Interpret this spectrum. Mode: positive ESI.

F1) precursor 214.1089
(70.0656,8) "C4H8N+", (88.0760,9), (91.0291,14) "C5H3N2+", (92.0370,13) "C5H4N2+•", (93.0450,7) "C5H5N2+", (95.0856,8), (97.0761,9) "C5H9N2+", (105.0450,8) "C6H5N2+", (105.9761,6), (108.0557,6) "C5H6N3+", (119.0608,7) "C7H7N2+ (loss of C4H5N3)", (122.0716,18) "C6H8N3+ (loss of C5H4N2)", (122.9527,6), (132.0561,45) "C7H6N3+ (loss of C4H6N2)", (133.0638,23) "C7H7N3+•", (133.9546,6), (134.0715,19) "C7H8N3+ (loss of C4H4N2)", (136.0873,7) "C7H10N3+ (loss of C4H2N2)", (147.0668,7) "C7H7N4+ (loss of C4H5N)", (147.0796,8), (172.0742,9), (173.0827,74) "C9H9N4+ (loss of C2H3N)", (174.0905,100) "C9H10N4+•", (175.0980,15) "C9H11N4+ (loss of C2HN)", (184.7993,6), (187.0986,11) "C10H11N4+ (loss of HCN)", (192.0195,12), (214.1090,34) "precursor"
Annotation: The ion is C11H12N5+. (p = 0.94). tR 7.5 min.

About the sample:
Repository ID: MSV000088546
